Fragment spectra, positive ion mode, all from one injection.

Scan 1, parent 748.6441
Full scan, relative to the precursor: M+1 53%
748.6396 100 (C46H86NO6+ precursor); 547.4675 40; 519.4407 30 (C33H59O4+); 505.4262 37; 494.4187 34 (C30H56NO4+); 477.3925 86 (C30H53O4+); 472.4324 21; 237.2201 21 (C16H29O+); 149.1321 29 (C11H17+); 135.1163 36 (C10H15+); 121.1010 57 (C9H13+); 109.1009 31 (C8H13+); 107.0855 31 (C8H11+); 97.1009 41 (C7H13+); 95.0852 57 (C7H11+); 93.0695 18 (C7H9+); 92.0087 55; 83.0852 57 (C6H11+); 81.0699 58 (C6H9+); 69.0699 65 (C5H9+); 67.0540 21 (C5H7+); 55.0544 20 (C4H7+)
The ion is C46H86NO6+. (p = 0.98). Retention time: 22.7 min. Energy setting: 30.

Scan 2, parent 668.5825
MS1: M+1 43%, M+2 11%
563.4998 31; 549.4872 43 (C35H65O4+ (C5H13NO2 lost)); 409.3284 26; 397.3289 77 (C24H45O4+); 395.3154 100 (C24H43O4+); 383.3145 21 (C23H43O4+); 369.2985 26 (C22H41O4+); 135.1168 15 (C10H15+); 123.1170 11 (C9H15+); 121.1009 20 (C9H13+); 109.1007 25 (C8H13+); 97.1009 28 (C7H13+); 95.0852 43 (C7H11+); 85.1009 19 (C6H13+); 85.0647 39 (C5H9O+); 83.0852 28 (C6H11+); 81.0698 32 (C6H9+); 71.0854 24 (C5H11+); 71.0490 27 (C4H7O+); 69.0697 28 (C5H9+); 67.0541 14 (C5H7+); 57.0699 68 (C4H9+)
Best ion formula, uncertain: C40H78NO6+. Retention time: 22.2 min. Energy setting: 30.

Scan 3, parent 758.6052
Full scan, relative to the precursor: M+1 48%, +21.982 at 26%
741.7693 9; 430.2153 8; 395.3518 100 (C25H47O3+); 367.3204 9 (C23H43O3+); 364.2592 24 (C18H39NO4P+); 298.6864 7; 277.6988 8; 266.2839 22 (C18H36N+); 184.0732 17 (C5H15NO4P+); 137.1418 7; 135.1172 10 (C10H15+); 121.1010 11 (C9H13+); 111.1170 9 (C8H15+); 109.1009 12 (C8H13+); 97.1010 12 (C7H13+); 95.0852 20 (C7H11+); 92.0103 26; 83.0852 19 (C6H11+); 81.0698 13 (C6H9+); 69.0696 17 (C5H9+); 67.0541 11 (C5H7+); 57.0698 10 (C4H9+)
Likely formula C43H84NO7P ([M+H]+, ion C43H85NO7P+). Likely class: Glycerophospholipids. (p = 0.97). Retention time: 22.1 min. Energy setting: 30.

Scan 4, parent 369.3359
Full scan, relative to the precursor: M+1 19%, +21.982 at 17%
213.0261 13; 92.0099 54; 85.1009 45 (C6H13+); 76.0781 12; 75.0268 11; 71.0855 100 (C5H11+); 57.0700 91 (C4H9+); 57.0336 33 (C3H5O+)
The ion is C23H45O3+. (p = 0.98). Retention time: 22.9 min. Energy setting: 30.

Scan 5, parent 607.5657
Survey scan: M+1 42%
607.5626 64 (C39H75O4+ precursor); 589.6196 17; 466.2135 18; 272.7921 17; 267.2658 16; 123.1165 15 (C9H15+); 111.1165 23 (C8H15+); 109.1008 35 (C8H13+); 97.1009 39 (C7H13+); 95.0853 70 (C7H11+); 94.0002 14; 89.9592 16; 85.1010 81 (C6H13+); 83.0856 31 (C6H11+); 81.0695 35 (C6H9+); 71.0854 96 (C5H11+); 69.0697 32 (C5H9+); 67.0542 20 (C5H7+); 57.0698 100 (C4H9+)
The ion is C39H75O4+. Likely class: Glycerolipids. (p = 1.00). Retention time: 22.9 min. Energy setting: 30.

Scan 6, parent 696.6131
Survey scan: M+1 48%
577.5172 41 (C37H69O4+ (C5H13NO2 lost)); 425.3607 8 (C26H49O4+); 423.3457 100 (C26H47O4+); 409.3265 9; 397.3285 72; 265.2508 11; 135.1167 12 (C10H15+); 123.1160 10 (C9H15+); 121.1005 11 (C9H13+); 111.1164 8 (C8H15+); 109.1006 22 (C8H13+); 99.0803 8 (C6H11O+); 97.1009 21 (C7H13+); 95.0852 41 (C7H11+); 85.1010 17 (C6H13+); 85.0646 46 (C5H9O+); 83.0853 19 (C6H11+); 81.0696 25 (C6H9+); 71.0854 24 (C5H11+); 69.0699 22 (C5H9+); 67.0541 12 (C5H7+); 57.0699 65 (C4H9+)
[M+NH4]+ of TG 39:1, C42H78O6 (rule-based lipid annotation). Only the total of carbons and double bonds is known. Retention time: 22.8 min. Energy setting: 30.

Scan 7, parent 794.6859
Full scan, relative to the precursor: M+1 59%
282.2798 7; 264.2683 100 (C18H34N+); 252.2670 9 (C17H34N+); 92.0091 4
Likely formula C48H93NO8 ([M+H-H2O]+, ion C48H92NO7+). Likely class: Sphingolipids. (p = 0.95). Retention time: 22.4 min. Energy setting: 30.

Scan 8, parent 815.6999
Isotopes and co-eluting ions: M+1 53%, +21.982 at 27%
184.0729 100 (C5H15NO4P+); 124.9997 3; 86.0962 7 (C5H12N+)
[M+H]+ of SM 42:1;O2, C47H95N2O6P. (p = 0.93). Retention time: 22.3 min. Energy setting: 30.

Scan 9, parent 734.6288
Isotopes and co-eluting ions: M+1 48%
547.4705 44 (C35H63O4+ (C10H21NO2 lost)); 519.4398 12 (C33H59O4+); 463.3762 100 (C29H51O4+); 311.2572 12 (C19H35O3+); 237.2213 14 (C16H29O+); 135.1165 54 (C10H15+); 123.1166 9 (C9H15+); 121.1008 27 (C9H13+); 109.1008 16 (C8H13+); 107.0851 24 (C8H11+); 97.1010 18 (C7H13+); 95.0852 33 (C7H11+); 93.0698 19 (C7H9+); 92.0077 9; 88.1117 31; 83.0851 24 (C6H11+); 81.0697 35 (C6H9+); 79.0539 13 (C6H7+); 69.0698 34 (C5H9+); 67.0541 31 (C5H7+); 57.0701 9 (C4H9+); 55.0542 13 (C4H7+)
The ion is C45H84NO6+. (p = 1.00). Retention time: 22.5 min. Energy setting: 30.

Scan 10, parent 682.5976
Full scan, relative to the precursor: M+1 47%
549.4862 55 (C35H65O4+ (C6H15NO2 lost)); 411.3442 73; 409.3301 100 (C25H45O4+); 239.2365 8 (C16H31O+); 237.2207 11 (C16H29O+); 137.1326 7 (C10H17+); 135.1163 12 (C10H15+); 123.1166 10 (C9H15+); 121.1008 13 (C9H13+); 111.1163 9 (C8H15+); 109.1010 16 (C8H13+); 99.0803 55 (C6H11O+); 97.1008 17 (C7H13+); 95.0852 30 (C7H11+); 85.1009 13 (C6H13+); 83.0852 22 (C6H11+); 81.0697 29 (C6H9+); 71.0854 64 (C5H11+); 69.0698 17 (C5H9+); 67.0541 12 (C5H7+); 57.0699 23 (C4H9+); 55.0543 6 (C4H7+)
Lipid: TG 38:1 (C41H76O6, [M+NH4]+). Retention time: 22.5 min. Energy setting: 30.

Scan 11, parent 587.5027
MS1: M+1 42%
149.0229 100 (C8H5O3+); 92.0085 8; 85.1010 4; 71.0854 10 (C5H11+); 57.0698 11 (C4H9+)
The ion is C38H67O4+. Likely class: Benzene and substituted derivatives. (p = 0.99). Retention time: 23.2 min. Energy setting: 30.

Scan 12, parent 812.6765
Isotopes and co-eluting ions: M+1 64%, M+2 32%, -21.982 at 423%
547.4692 57 (C35H63O4+); 521.4554 78 (C33H61O4+); 173.1093 36; 135.1168 51 (C10H15+); 123.1165 53 (C9H15+); 121.1016 61 (C9H13+); 109.1011 75 (C8H13+); 97.1015 39 (C7H13+); 95.0857 100 (C7H11+); 85.1010 43 (C6H13+); 81.0699 89 (C6H9+); 76.0933 30; 71.0858 42 (C5H11+); 69.0700 58 (C5H9+); 67.0543 77 (C5H7+); 57.0700 45 (C4H9+)
Likely formula C51H86O6 ([M+NH4]+, ion C51H90NO6+). (p = 0.93). Retention time: 23.0 min. Energy setting: 30.

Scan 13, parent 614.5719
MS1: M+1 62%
579.5367 96; 341.3055 82; 313.2712 100; 311.7623 14; 109.1010 27 (C8H13+); 95.0849 22 (C7H11+); 92.0114 18; 92.0060 15; 85.1010 24 (C6H13+); 81.0698 18 (C6H9+); 71.0855 48 (C5H11+); 57.0700 42 (C4H9+)
Head-group and chain ions give diacylglycerol: DG 16:0_18:0, C37H72O5, [M+NH4]+. The spectrum gives chain length, not branching or attachment site. Retention time: 22.3 min. Energy setting: 30.

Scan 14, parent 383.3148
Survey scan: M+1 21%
383.3140 42 (C23H43O4+ precursor); 381.7530 4; 358.9996 4; 239.2356 9 (C16H31O+ (C7H12O3 lost)); 125.1098 3; 123.1166 6 (C9H15+); 109.1009 15 (C8H13+); 97.1009 8 (C7H13+); 95.0852 38 (C7H11+); 92.0095 8; 89.0601 3; 85.1009 29 (C6H13+); 83.0852 18 (C6H11+); 81.0698 19 (C6H9+); 71.0854 44 (C5H11+); 71.0491 100 (C4H7O+); 69.0697 12 (C5H9+); 67.0541 10 (C5H7+); 57.0699 47 (C4H9+); 55.0544 3
The ion is C23H43O4+. Possibly formed in the source. (p = 1.00). Retention time: 22.6 min. Energy setting: 30.

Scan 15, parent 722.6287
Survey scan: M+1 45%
722.6292 15 (C44H84NO6+ precursor); 603.5291 9; 451.3764 9 (C28H51O4+); 423.3455 24 (C26H47O4+); 237.2212 5 (C16H29O+); 135.1161 8 (C10H15+); 121.1005 7 (C9H13+); 109.1009 10 (C8H13+); 102.1275 100; 97.1010 8 (C7H13+); 95.0851 14 (C7H11+); 93.0696 7 (C7H9+); 92.0095 10; 85.1010 6 (C6H13+); 85.0644 7 (C5H9O+); 83.0852 8 (C6H11+); 81.0697 13 (C6H9+); 71.0854 11 (C5H11+); 69.0695 8 (C5H9+); 67.0541 8 (C5H7+); 57.0698 13 (C4H9+); 55.0544 5 (C4H7+)
The ion is C44H84NO6+. (p = 0.95). Retention time: 22.8 min. Energy setting: 30.

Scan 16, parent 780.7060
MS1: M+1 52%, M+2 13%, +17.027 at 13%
549.4885 7; 95.0851 4 (C7H11+); 92.0073 7; 88.1117 100; 71.0854 4 (C5H11+); 60.0806 4
The ion is C48H94NO6+. (p = 0.95). Retention time: 23.0 min. Energy setting: 30.

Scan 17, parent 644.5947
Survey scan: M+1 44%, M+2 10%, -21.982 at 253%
644.5919 100 (C40H79NNaO3+ precursor); 549.6424 6; 241.8463 5; 92.0111 16 (C3H3NNaO+)
[M+Na]+ of Cer 40:1;O2, C40H79NO3. Another ion of the same compound would help confirm this. (p = 0.91). Retention time: 22.4 min. Energy setting: 30.

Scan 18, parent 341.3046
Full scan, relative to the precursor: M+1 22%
341.3050 100 (C21H41O3+ precursor); 334.2766 19; 95.0852 44 (C7H11+); 92.0096 16; 85.1010 32 (C6H13+); 83.0855 28 (C6H11+); 71.0854 66 (C5H11+); 57.0698 68 (C4H9+); 57.0334 26 (C3H5O+)
The ion is C21H41O3+. (p = 1.00). Retention time: 22.3 min. Energy setting: 30.

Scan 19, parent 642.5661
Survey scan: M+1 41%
605.6661 7; 551.5002 26 (C35H67O4+ (C3H9NO2 lost)); 383.3150 18 (C23H43O4+); 369.2988 100 (C22H41O4+); 276.8467 7; 268.9615 8; 137.1322 6 (C10H17+); 123.1167 8 (C9H15+); 117.9352 6; 109.1011 13 (C8H13+); 97.1013 10 (C7H13+); 95.0854 27 (C7H11+); 92.0114 15; 92.0065 8; 85.1009 16 (C6H13+); 83.0856 13 (C6H11+); 81.0698 11 (C6H9+); 71.0857 26 (C5H11+); 69.0698 9 (C5H9+); 67.0543 11 (C5H7+); 57.0701 28 (C4H9+); 57.0338 13 (C3H5O+)
Likely formula C38H72O6 ([M+NH4]+, ion C38H76NO6+). (p = 0.95). Retention time: 22.4 min. Energy setting: 30.

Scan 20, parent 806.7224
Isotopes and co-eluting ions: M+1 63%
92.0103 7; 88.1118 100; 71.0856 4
The ion is C50H96NO6+. (p = 0.90). Retention time: 22.9 min. Energy setting: 30.

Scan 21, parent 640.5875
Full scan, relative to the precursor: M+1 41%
640.5803 12 (C39H78NO5+ precursor); 605.5512 40; 385.7965 8; 341.3056 82; 339.2883 100 (C21H39O3+); 174.0661 8; 123.1165 8 (C9H15+); 121.1010 11 (C9H13+); 111.1165 15 (C8H15+); 109.1010 13 (C8H13+); 102.1276 7 (C6H16N+); 97.1009 22 (C7H13+); 95.0852 28 (C7H11+); 92.0117 20; 85.1009 19 (C6H13+); 83.0852 24 (C6H11+); 81.0698 27 (C6H9+); 79.0879 7; 71.0854 24 (C5H11+); 69.0697 25 (C5H9+); 57.0700 15 (C4H9+); 54.9937 6
Fragments are those of a diacylglycerol. Mass fits DG 18:0_18:1, C39H74O5, as [M+NH4]+. Chain lengths come from the fragments; sn-positions and double-bond positions are open. Retention time: 22.3 min. Energy setting: 30.

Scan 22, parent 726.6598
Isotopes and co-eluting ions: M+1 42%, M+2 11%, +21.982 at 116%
92.0081 5; 88.1117 100 (C5H14N+); 71.0852 4 (C5H11+)
Best ion formula, uncertain: C44H88NO6+. (p = 0.82). Retention time: 22.7 min. Energy setting: 30.

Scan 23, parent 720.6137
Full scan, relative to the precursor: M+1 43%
547.4698 42 (C35H63O4+ (C9H19NO2 lost)); 449.3640 50; 311.2580 100 (C19H35O3+); 246.8266 36; 195.8690 34; 194.9244 38; 95.0853 33 (C7H11+); 92.0067 35; 83.0858 37 (C6H11+); 81.0702 35 (C6H9+); 69.0700 69 (C5H9+)
Level 3: TG 41:3 | C44H78O6 | [M+NH4]+. Sum composition; the individual chains are not resolved. Retention time: 22.2 min. Energy setting: 30.

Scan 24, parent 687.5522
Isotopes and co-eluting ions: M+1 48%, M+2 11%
687.5511 100 (C41H76NaO6+ precursor); 599.4989 14 (C37H68NaO4+ (C4H8O2 lost)); 577.5132 18 (C35H70NaO4+ (C6H6O2 lost)); 431.3157 14; 411.3484 4; 409.3310 21 (C25H45O4+); 405.2964 13 (C23H42NaO4+); 405.2486 4; 383.3169 18; 269.1143 3; 123.1170 4 (C9H15+); 111.1169 4 (C8H15+); 109.1013 7 (C8H13+); 95.0854 11 (C7H11+); 92.0104 11; 85.1010 5 (C6H13+); 83.0855 7 (C6H11+); 81.0699 9 (C6H9+); 71.0854 5 (C5H11+); 71.0490 17 (C4H7O+); 69.0697 4 (C5H9+); 57.0702 6 (C4H9+)
Likely formula C41H76O6 ([M+Na]+, ion C41H76NaO6+). Likely class: Glycerolipids. (p = 0.97). Retention time: 22.6 min. Energy setting: 30.

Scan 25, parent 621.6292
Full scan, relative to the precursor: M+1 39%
452.2560 6; 433.9789 5; 355.3670 18 (C22H47N2O+); 338.3409 89 (C22H44NO+); 337.3582 20; 327.3367 21 (C20H43N2O+); 310.3093 100 (C20H40NO+); 309.3228 23; 240.2805 4; 214.9769 5; 191.2288 6; 141.0639 5; 139.9810 4; 120.9229 4; 92.0122 5; 92.0074 10; 57.0246 3
Likely formula C40H80N2O2 ([M+H]+, ion C40H81N2O2+). (p = 0.97). Retention time: 22.8 min. Energy setting: 30.
Ranked candidates for C40H80N2O2 [M+H]+: CCCCCCCCCCCCCCCCCCCC(=O)NCCNC(=O)CCCCCCCCCCCCCCCCC (in silico) 21%; not listed 79%

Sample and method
Sample origin: Mus musculus
Instrument: Thermo Q Exactive Orbitrap
Strain: 3T3-L1
Time: 96 h
Cobalamin: 500 nM
Treatment: iso-FA 16:0[D7] tracer
Material: differentiated adipocytes (cultured cells)
Dose: 100 uM
Genotype: Bckdha knockout
Data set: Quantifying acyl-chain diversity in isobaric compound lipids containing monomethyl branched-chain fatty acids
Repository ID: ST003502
